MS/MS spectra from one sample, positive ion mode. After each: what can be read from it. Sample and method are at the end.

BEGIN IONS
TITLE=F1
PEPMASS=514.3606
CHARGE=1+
120.0810 8 C8H10N+
143.1181 34 C7H15N2O+
171.1131 60 C8H15N2O2+
183.1497 7 C10H19N2O+
184.1531 5
185.1651 36 C10H21N2O+
211.1444 8 C11H19N2O2+
212.1479 8
213.1600 38 C11H21N2O2+
225.1602 38 C12H21N2O2+
229.1551 39 C11H21N2O3+
230.1587 6
231.1709 13 C11H23N2O3+
239.1757 16 C13H23N2O2+
245.1864 29 C12H25N2O3+
270.1816 100 C13H24N3O3+
271.1855 8
284.1395 7
284.1973 49 C14H26N3O3+
343.2426 7
355.2710 13 C18H35N4O3+ (C7H13NO3 lost)
383.2657 11 C19H35N4O4+ (C6H13NO2 lost)
END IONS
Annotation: Likely formula C25H47N5O6 ([M+H]+, ion C25H48N5O6+). Estimated probability 0.97. Retention time: 226 s.

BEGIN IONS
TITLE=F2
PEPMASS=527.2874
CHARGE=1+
120.0810 40 C8H10N+
157.1339 5 C8H17N2O+
166.0866 33 C9H12NO2+
183.1496 7 C10H19N2O+
185.1287 17 C9H17N2O2+
211.1444 9 C11H19N2O2+
215.1394 11 C10H19N2O3+
221.1289 7 C12H17N2O2+
229.1551 100 C11H21N2O3+
230.1587 14
233.1652 56 C14H21N2O+
234.1687 6
249.1238 23 C13H17N2O3+
261.1602 31 C15H21N2O2+
267.1343 65 C13H19N2O4+
268.1377 5
277.1189 11 C14H17N2O4+
284.1974 6 C14H26N3O3+
302.1505 6 C16H20N3O3+
342.2390 8 C17H32N3O4+ (C11H7NO2 lost)
362.2081 24 C19H28N3O4+ (C9H11NO2 lost)
424.1877 6 C23H26N3O5+ (C5H13NO lost)
END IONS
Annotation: Likely formula C28H38N4O6 ([M+H]+, ion C28H39N4O6+). Estimated probability 0.99. Retention time: 226 s.

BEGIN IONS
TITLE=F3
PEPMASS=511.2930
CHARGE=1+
116.0708 3
120.0810 100 C8H10N+
121.0842 5
166.0865 23 C9H12NO2+
171.1494 35 C9H19N2O+
177.1278 3
183.1496 8 C10H19N2O+
195.1382 7 C12H19O2+
199.1443 34 C10H19N2O2+
211.1444 12 C11H19N2O2+
219.1496 48 C13H19N2O+
229.1552 5 C11H21N2O3+
247.1445 51 C14H19N2O2+
248.1481 5
265.1551 23 C14H21N2O3+
283.1292 5 C13H19N2O5+
301.1913 6 C18H25N2O2+
313.1550 48 C18H21N2O3+ (C10H18N2O2 lost)
314.1582 6
342.2392 10 C17H32N3O4+ (C11H7NO lost)
346.2125 3
511.2906 5 C28H39N4O5+ (precursor)
END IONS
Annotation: Likely formula C28H38N4O5 ([M+H]+, ion C28H39N4O5+). Class: Polypeptides. Estimated probability 0.96. Retention time: 227 s.
Possible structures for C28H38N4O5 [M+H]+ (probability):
CC(C)C(N)C(=O)NC(C(=O)NC(Cc1ccccc1)C(=O)NC(Cc1ccccc1)C(=O)O)C(C)C (in silico) (0.20)
Bilaid A, CC(C)C(NC(=O)C(N)Cc1ccccc1)C(=O)NC(C(=O)NC(Cc1ccccc1)C(=O)O)C(C)C (0.03)
not listed (0.77)

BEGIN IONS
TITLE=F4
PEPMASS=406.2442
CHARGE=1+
107.0857 3
123.1170 4
125.0599 5 C7H9O2+
139.0756 5 C8H11O2+
147.1171 2
149.1328 24 C11H17+
153.0912 6 C9H13O2+
163.1484 28 C12H19+
164.1519 2
167.1069 3
173.1328 5 C13H17+
191.1433 47 C13H19O+
192.1467 4
209.1540 100 C13H21O2+ (C6H15NO6 lost)
210.1572 9
227.1645 6 C13H23O3+ (C6H13NO5 lost)
END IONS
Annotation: Likely formula C19H32O8 ([M+NH4]+, ion C19H36NO8+). Class: Fatty Acyls. Estimated probability 0.99. Retention time: 228 s.

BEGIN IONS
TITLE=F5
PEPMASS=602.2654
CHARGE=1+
116.0708 24 C5H10NO2+
167.0818 4
201.1236 3
217.1339 100 C13H17N2O+
218.1374 6
243.0802 3
245.1289 52 C14H17N2O2+
246.1324 4
257.0957 5
263.1395 6 C14H19N2O3+
312.1381 3
340.1332 41 C15H22N3O4S+
341.1364 4
360.1924 12
459.2068 4 C23H31N4O4S+ (C6H9NO3 lost)
END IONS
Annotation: Likely formula C29H39N5O7S ([M+H]+, ion C29H40N5O7S+). Estimated probability 0.99. Retention time: 229 s.
Possible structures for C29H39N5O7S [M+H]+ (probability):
CSCCC(NC(=O)C1CCC(=O)N1)C(=O)N1CCCC1C(=O)NC(Cc1ccccc1)C(=O)N1CCCC1C(=O)O (in silico) (0.22)
not listed (0.78)

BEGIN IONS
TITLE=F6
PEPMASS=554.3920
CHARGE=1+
120.0809 6 C8H10N+
169.1339 62 C9H17N2O+
183.1495 14 C10H19N2O+
185.1651 6 C10H21N2O+
197.1288 100 C10H17N2O2+
198.1324 7
199.1808 11 C11H23N2O+
211.1445 25 C11H19N2O2+
213.1601 17 C11H21N2O2+
215.1393 5 C10H19N2O3+
227.1758 11 C12H23N2O2+
229.1551 51 C11H21N2O3+
230.1593 4
231.1708 10 C11H23N2O3+
310.2130 14 C16H28N3O3+
324.2290 14 C17H30N3O3+
326.2441 5 C17H32N3O3+
328.2237 78 C16H30N3O4+
329.2272 10
342.2394 5 C17H32N3O4+
395.3025 4
441.3080 6 C22H41N4O5+ (C6H11NO lost)
END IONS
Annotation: Likely formula C28H51N5O6 ([M+H]+, ion C28H52N5O6+). Estimated probability 0.98. Retention time: 229 s.

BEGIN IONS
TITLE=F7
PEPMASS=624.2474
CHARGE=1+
120.0810 1 C8H10N+
159.0918 1
183.1493 1
199.1083 1
211.1444 1
229.1189 1
229.1548 1
233.1650 2 C14H21N2O+
261.1599 1
263.1395 5 C14H19N2O3+
285.1215 1 C14H18N2NaO3+
364.1870 1
380.1253 2
382.1743 5
481.1887 6 C23H30N4NaO4S+ (C6H9NO3 lost)
482.1914 1
509.1828 3 C24H30N4NaO5S+ (C5H9NO2 lost)
527.1942 27 C24H32N4NaO6S+ (C5H7NO lost)
528.1970 4
624.2474 100 C29H39N5NaO7S+ (precursor)
END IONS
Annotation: Likely formula C29H39N5O7S ([M+Na]+, ion C29H39N5NaO7S+). Estimated probability 0.97. Retention time: 229 s.

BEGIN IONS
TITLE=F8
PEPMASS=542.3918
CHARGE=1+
116.0708 4
120.0810 22 C8H10N+
157.1339 34 C8H17N2O+
185.1288 35 C9H17N2O2+
199.1807 42 C11H23N2O+
201.1237 3
219.1498 4 C13H19N2O+
227.1758 64 C12H23N2O2+
228.1791 4
229.1550 14 C11H21N2O3+
245.1864 12 C12H25N2O3+
247.1447 4
253.1917 5 C14H25N2O2+
267.1496 5 C17H19N2O+
268.1532 3
297.1277 4 C22H17O+
298.2130 100 C15H28N3O3+
299.2164 9
316.2235 3
340.2601 3
383.3028 10 C20H39N4O3+ (C7H13NO3 lost)
411.2966 5 C21H39N4O4+ (C6H13NO2 lost)
END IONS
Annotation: Likely formula C27H51N5O6 ([M+H]+, ion C27H52N5O6+). Class: Carboxylic acids and derivatives. Estimated probability 0.98. Retention time: 230 s.

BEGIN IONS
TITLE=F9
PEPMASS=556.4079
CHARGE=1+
136.0759 4
183.1496 2
185.1651 48 C10H21N2O+
186.1685 3
211.1443 2
213.1601 100 C11H21N2O2+
214.1637 7
227.1758 3
231.1707 8 C11H23N2O3+
281.2227 7 C16H29N2O2+
312.2289 4
326.2444 37 C17H32N3O3+
327.2476 4
343.2426 2
397.3180 3
425.3130 3
END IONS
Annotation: Likely formula C28H53N5O6 ([M+H]+, ion C28H54N5O6+). Estimated probability 0.94. Retention time: 232 s.

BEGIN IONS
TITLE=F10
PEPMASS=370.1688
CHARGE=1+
105.0701 9 C8H9+
107.0857 6 C8H11+
119.0858 15 C9H11+
121.1014 6 C9H13+
122.0272 34 C3H8NO2S+
130.0502 12 C5H8NO3+
133.1015 10 C10H13+
137.0600 6 C8H9O2+
146.0273 7 C5H8NO2S+
147.1171 6 C11H15+
151.0757 12 C9H11O2+
161.1328 100 C12H17+
162.0223 7 C5H8NO3S+
164.0379 30 C5H10NO3S+
179.1434 10 C12H19O+ (C6H9NO4S lost)
189.1277 11 C13H17O+ (C5H11NO4S lost)
207.1383 8 C13H19O2+ (C5H9NO3S lost)
231.1385 6 C15H19O2+ (C3H9NO3S lost)
265.1262 37 C15H21O2S+ (C3H7NO3 lost)
282.1528 17 C15H24NO2S+ (C3H4O3 lost)
324.1633 15 C17H26NO3S+ (CH2O2 lost)
328.1584 14 C16H26NO4S+ (C2H2O lost)
END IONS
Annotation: Likely formula C18H27NO5S ([M+H]+, ion C18H28NO5S+). Class: Carboxylic acids and derivatives. Estimated probability 0.98. Retention time: 232 s.

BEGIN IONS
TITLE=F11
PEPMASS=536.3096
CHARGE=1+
126.0552 3
195.1131 4 C10H15N2O2+
207.1131 2
229.1551 45 C11H21N2O3+
230.1585 3
235.1083 3
272.1764 3
308.1608 3
326.2079 100 C16H28N3O4+
327.2114 11
END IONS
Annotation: Likely formula C26H41N5O7 ([M+H]+, ion C26H42N5O7+). Class: Polypeptides. Estimated probability 0.99. Retention time: 233 s.
Possible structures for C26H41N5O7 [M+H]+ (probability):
CCC(C)C(NC(=O)C1CCCN1C(=O)C1CCCN1C(=O)C(NC(=O)C1CCC(=O)N1)C(C)C)C(=O)O (in silico) (0.10)
CC(C)CC(NC(=O)C1CCCN1C(=O)C1CCCN1C(=O)C(NC(=O)C1CCC(=O)N1)C(C)C)C(=O)O (in silico) (0.06)
not listed (0.84)

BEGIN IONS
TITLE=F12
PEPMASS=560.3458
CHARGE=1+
120.0810 15 C8H10N+
157.1340 3
159.0920 3
185.1288 10 C9H17N2O2+
217.1339 3
219.1131 2
229.1551 100 C11H21N2O3+
230.1588 7
243.1344 7 C11H19N2O4+
245.1287 4
255.1497 3
272.1763 5 C16H22N3O+
287.1760 4
376.2237 9 C20H30N3O4+ (C9H16N2O2 lost)
END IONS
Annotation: Likely formula C29H45N5O6 ([M+H]+, ion C29H46N5O6+). Class: Polypeptides. Estimated probability 0.99. Retention time: 233 s.

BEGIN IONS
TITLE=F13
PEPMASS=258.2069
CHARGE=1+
109.1014 12 C8H13+ (C6H15NO3 lost)
111.0807 58 C7H11O+ (C7H17NO2 lost)
113.0599 66 C6H9O2+ (C8H19NO lost)
121.1014 10 C9H13+ (C5H15NO3 lost)
123.1171 11 C9H15+ (C5H13NO3 lost)
125.0597 15 C7H9O2+ (C7H19NO lost)
133.1013 11 C10H13+ (C4H15NO3 lost)
135.1170 26 C10H15+ (C4H13NO3 lost)
137.0965 10 C9H13O+ (C5H15NO2 lost)
139.0756 20 C8H11O2+ (C6H17NO lost)
144.0810 85
146.0602 9
149.1328 24 C11H17+ (C3H11NO3 lost)
153.0913 13
159.1174 11 C12H15+ (C2H13NO3 lost)
177.1278 50 C12H17O+ (C2H11NO2 lost)
195.1382 100 C12H19O2+ (C2H9NO lost)
205.1229 13
217.1338 17
223.1331 92
241.1438 34
242.0813 11
END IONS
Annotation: Composition C14H28NO3+; not identified further. Estimated probability 0.98. Retention time: 234 s.

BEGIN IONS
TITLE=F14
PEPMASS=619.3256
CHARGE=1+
127.0868 40 C6H11N2O+
130.0654 6 C9H8N+
155.0818 65 C7H11N2O2+
159.0920 15 C10H11N2+
183.1495 10 C10H19N2O+
217.1339 7 C13H17N2O+
229.1551 100 C11H21N2O3+
234.1282 10 C17H16N+
240.1710 14 C12H22N3O2+
261.1392 6 C18H17N2+
268.1662 8 C13H22N3O3+
269.1502 5 C13H21N2O4+
286.1766 79 C13H24N3O4+
287.1800 7
289.1339 30 C19H17N2O+
306.1606 32 C19H20N3O+
317.1292 7 C20H17N2O2+
334.1557 11 C20H20N3O2+
346.1555 10 C21H20N3O2+
374.1508 13 C22H20N3O3+
391.1772 8 C22H23N4O3+
443.2297 11 C23H31N4O5+ (C10H12N2O lost)
END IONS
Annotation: Likely formula C33H42N6O6 ([M+H]+, ion C33H43N6O6+). Class: Polypeptides. Estimated probability 0.96. Retention time: 235 s.

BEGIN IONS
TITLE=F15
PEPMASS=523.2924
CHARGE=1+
120.0810 14 C8H10N+
229.1551 100 C11H21N2O3+
230.1587 7
263.1395 10 C14H19N2O3+
267.1496 13 C17H19N2O+
295.1445 3
END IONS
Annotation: Likely formula C29H38N4O5 ([M+H]+, ion C29H39N4O5+). Estimated probability 0.99. Retention time: 235 s.
Possible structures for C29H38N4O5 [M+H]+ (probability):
CCC(C)C(NC(=O)C1CCCN1C(=O)C(Cc1ccccc1)NC(=O)C(N)Cc1ccccc1)C(=O)O (in silico) (0.07)
CC(C)CC(NC(=O)C1CCCN1C(=O)C(Cc1ccccc1)NC(=O)C(N)Cc1ccccc1)C(=O)O (in silico) (0.06)
not listed (0.87)

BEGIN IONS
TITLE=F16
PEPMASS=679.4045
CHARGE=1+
102.0914 2
120.0809 3
129.1023 2
133.0861 3
154.0867 3
161.1289 11 C7H17N2O2+
165.1026 5 C9H13N2O+
183.1130 3
201.1236 100 C9H17N2O3+
202.1274 4
215.1392 4 C10H19N2O3+
229.1185 2
229.1546 2
243.1335 6 C11H19N2O4+
283.1293 4
319.1657 56 C17H23N2O4+
320.1692 5
361.2450 27 C16H33N4O5+
362.2490 2
401.2402 8 C18H33N4O6+
437.2762 2
END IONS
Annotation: Likely formula C33H54N6O9 ([M+H]+, ion C33H55N6O9+). Class: Benzene and substituted derivatives. Estimated probability 0.94. Retention time: 236 s.
Possible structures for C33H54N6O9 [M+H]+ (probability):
CC(=O)N(O)CCCCCNC(=O)CCC(=O)N(O)CCCCCNC(=O)CCC(=O)N(O)CCCCCNC(=O)Cc1ccccc1 (0.23)
CC(=O)NCCCCCN(O)C(=O)CCC(=O)NCCCCCN(O)C(=O)CCC(=O)NCCCCCN(O)C(=O)Cc1ccccc1 (in silico) (0.03)
not listed (0.74)

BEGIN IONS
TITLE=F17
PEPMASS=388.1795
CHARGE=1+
105.0701 9 C8H9+
118.0322 8 C4H8NOS+
119.0857 11 C9H11+
122.0272 100 C3H8NO2S+
130.0501 22 C5H8NO3+
133.0650 5 C9H9O+
137.0598 6 C8H9O2+
146.0272 17 C5H8NO2S+
147.1172 8 C11H15+
151.0755 11 C9H11O2+
161.1328 88 C12H17+
162.1361 6
163.1484 6 C12H19+
164.0379 89 C5H10NO3S+
179.1434 7 C12H19O+
189.1276 15 C13H17O+ (C5H13NO5S lost)
207.1381 12 C13H19O2+ (C5H11NO4S lost)
265.1258 8 C15H21O2S+ (C3H9NO4 lost)
282.1527 10 C15H24NO2S+ (C3H6O4 lost)
310.1475 12 C16H24NO3S+ (C2H6O3 lost)
324.1637 7 C17H26NO3S+ (CH2O2 + H2O lost)
328.1582 10 C16H26NO4S+ (C2H4O2 lost)
END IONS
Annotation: Likely formula C18H29NO6S ([M+H]+, ion C18H30NO6S+). Class: Carboxylic acids and derivatives. Estimated probability 0.98. Retention time: 238 s.

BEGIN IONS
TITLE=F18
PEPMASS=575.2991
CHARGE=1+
120.0808 7 C8H10N+
130.0652 15 C9H8N+
156.0814 4 C11H10N+
159.0919 38 C10H11N2+
170.0603 13 C11H8NO+
203.1395 6 C9H19N2O3+
214.0978 100 C12H12N3O+
215.1013 6
215.1396 12 C10H19N2O3+
228.1136 6 C13H14N3O+
263.1395 4 C14H19N2O3+
272.1760 13 C16H22N3O+
283.1232 4 C20H15N2+
283.1448 9 C17H19N2O2+
300.1707 8 C17H22N3O2+
328.1446 12 C21H18N3O+
345.1715 46 C21H21N4O+
346.1746 8
356.1399 31 C22H18N3O2+
357.1429 4
373.1664 60 C22H21N4O2+
374.1696 9
END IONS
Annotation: Likely formula C31H38N6O5 ([M+H]+, ion C31H39N6O5+). Estimated probability 1.00. Retention time: 238 s.

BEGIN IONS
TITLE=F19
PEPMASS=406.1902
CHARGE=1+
118.0323 6 C4H8NOS+
119.0857 6 C9H11+
122.0272 65 C3H8NO2S+
123.1170 4 C9H15+
130.0501 20 C5H8NO3+
139.0756 6 C8H11O2+
146.0273 12 C5H8NO2S+
147.1170 6 C11H15+
149.1328 9 C11H17+
151.0757 5 C9H11O2+
153.0912 5 C9H13O2+
161.1328 58 C12H17+
163.1484 13 C12H19+
164.0379 100 C5H10NO3S+
179.1433 6 C12H19O+
189.1276 14 C13H17O+
191.1433 15 C13H19O+
207.1382 19 C13H19O2+ (C5H13NO5S lost)
209.1540 24 C13H21O2+ (C5H11NO5S lost)
227.1646 8 C13H23O3+ (C5H9NO4S lost)
310.1476 9 C16H24NO3S+ (C2H8O4 lost)
328.1581 12 C16H26NO4S+ (C2H6O3 lost)
END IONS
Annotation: Likely formula C18H31NO7S ([M+H]+, ion C18H32NO7S+). Class: Carboxylic acids and derivatives. Estimated probability 0.99. Retention time: 239 s.

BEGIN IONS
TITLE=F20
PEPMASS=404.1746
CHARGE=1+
107.0493 7 C7H7O+
107.0856 8 C8H11+
111.0442 9 C6H7O2+
111.0808 12 C7H11O+
118.0322 11 C4H8NOS+
122.0272 84 C3H8NO2S+
127.0391 14 C6H7O3+
130.0501 8 C5H8NO3+
135.1169 16 C10H15+
145.1014 36 C11H13+
146.0273 24 C5H8NO2S+
163.1120 87 C11H15O+
164.0378 100 C5H10NO3S+
181.1227 10 C11H17O2+
187.1120 13 C13H15O+
205.1228 25 C13H17O2+ (C5H13NO5S lost)
223.1333 97 C13H19O3+ (C5H11NO4S lost)
241.1440 9 C13H21O4+ (C5H9NO3S lost)
298.1477 47 C15H24NO3S+ (C3H6O4 lost)
340.1583 11 C17H26NO4S+ (CH2O2 + H2O lost)
344.1532 63 C16H26NO5S+ (C2H4O2 lost)
345.1568 7
END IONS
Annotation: Likely formula C18H29NO7S ([M+H]+, ion C18H30NO7S+). Class: Carboxylic acids and derivatives. Estimated probability 0.96. Retention time: 240 s.

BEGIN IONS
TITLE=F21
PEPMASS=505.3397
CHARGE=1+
120.0810 98 C8H10N+
121.0843 4
132.1021 5 C6H14NO2+
199.1807 94 C11H23N2O+
200.1841 6
227.1758 56 C12H23N2O2+
228.1794 4
233.1652 15 C14H21N2O+
261.1601 9 C15H21N2O2+
279.1707 100 C15H23N2O3+
280.1742 9
329.2229 3
374.2445 3
END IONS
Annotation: Likely formula C27H44N4O5 ([M+H]+, ion C27H45N4O5+). Class: Polypeptides. Estimated probability 1.00. Retention time: 241 s.

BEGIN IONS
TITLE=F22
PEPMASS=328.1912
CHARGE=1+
106.0652 3
107.0858 2
120.0446 100 C7H6NO+
120.0809 3
121.0480 3
123.0806 3
147.1172 6 C11H15+ (C9H11NO3 lost)
157.1015 4
161.1327 5 C12H17+ (C8H9NO3 lost)
171.1174 3
172.1123 3
175.1120 8 C12H15O+ (C8H11NO2 lost)
186.0916 3
189.1277 7 C13H17O+ (C7H9NO2 lost)
199.1119 4
207.1383 2
217.1227 13 C14H17O2+ (C6H9NO lost)
292.1712 3
293.0930 4
310.1806 9 C20H24NO2+ (H2O lost)
311.1027 8
328.1917 19 C20H26NO3+ (precursor)
END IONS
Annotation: Composition C20H26NO3+; not identified further. Estimated probability 0.99. Retention time: 242 s.

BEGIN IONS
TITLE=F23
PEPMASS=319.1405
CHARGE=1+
101.0599 2
123.0806 2
178.0614 3
201.1234 4
205.0723 5 C9H9N4O2+ (C6H10O2 lost)
206.0563 11 C9H8N3O3+ (C6H11NO lost)
217.0723 4
255.1246 2
273.1349 100 C14H17N4O2+ (CH2O2 lost)
274.1385 9
319.1405 13 C15H19N4O4+ (precursor)
END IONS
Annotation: Likely formula C15H18N4O4 ([M+H]+, ion C15H19N4O4+). Estimated probability 0.89. Retention time: 243 s.

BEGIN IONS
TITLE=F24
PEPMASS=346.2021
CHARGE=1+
107.0857 3
120.0446 100 C7H6NO+
121.0480 3
121.1014 2
123.0805 4
147.1172 6 C11H15+ (C9H13NO4 lost)
153.0913 4
157.1016 2
161.1328 4
165.1277 5 C11H17O+ (C9H11NO3 lost)
175.1119 7 C12H15O+ (C8H13NO3 lost)
189.1276 7 C13H17O+ (C7H11NO3 lost)
193.1228 6 C12H17O2+ (C8H11NO2 lost)
200.1436 6 C14H18N+ (C6H10O4 lost)
217.1228 11 C14H17O2+ (C6H11NO2 lost)
228.1389 3
235.1334 3
246.1492 80 C15H20NO2+ (C5H8O2 lost)
247.1526 7
310.1808 3
328.1911 9 C20H26NO3+ (H2O lost)
346.2016 8 C20H28NO4+ (precursor)
END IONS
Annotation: Composition C20H28NO4+; not identified further. Estimated probability 0.97. Retention time: 243 s.

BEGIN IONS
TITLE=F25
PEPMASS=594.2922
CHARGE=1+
120.0810 30 C8H10N+
130.0654 22 C9H8N+
159.0919 40 C10H11N2+
170.0603 17 C11H8NO+
197.1288 15 C10H17N2O2+
229.1551 41 C11H21N2O3+
234.1283 30 C17H16N+
243.1344 71 C11H19N2O4+
244.1125 11 C18H14N+
249.1237 21 C13H17N2O3+
253.0971 9 C15H13N2O2+
261.1381 19 C18H17N2+
272.1762 9 C16H22N3O+
277.1189 43 C14H17N2O4+
289.1339 100 C19H17N2O+
290.1371 14
301.1552 9 C17H21N2O3+
306.1606 97 C19H20N3O+
317.1291 39 C20H17N2O2+
318.1816 11 C17H24N3O3+
334.1560 34 C20H20N3O2+
463.1976 11 C25H27N4O5+ (C6H13NO2 lost)
END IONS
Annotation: Composition C31H40N5O7+; not identified further. Class: Polypeptides. Estimated probability 0.99. Retention time: 245 s.

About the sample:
Species: Streptomyces sp.
MS platform: Q Exactive
Study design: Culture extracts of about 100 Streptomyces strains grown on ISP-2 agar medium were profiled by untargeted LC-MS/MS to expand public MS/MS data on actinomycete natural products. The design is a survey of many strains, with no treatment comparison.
Extract: methanol
Material: culture extract
Medium: ISP-2 agar
Method: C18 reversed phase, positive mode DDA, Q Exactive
Time: 14 days
Study: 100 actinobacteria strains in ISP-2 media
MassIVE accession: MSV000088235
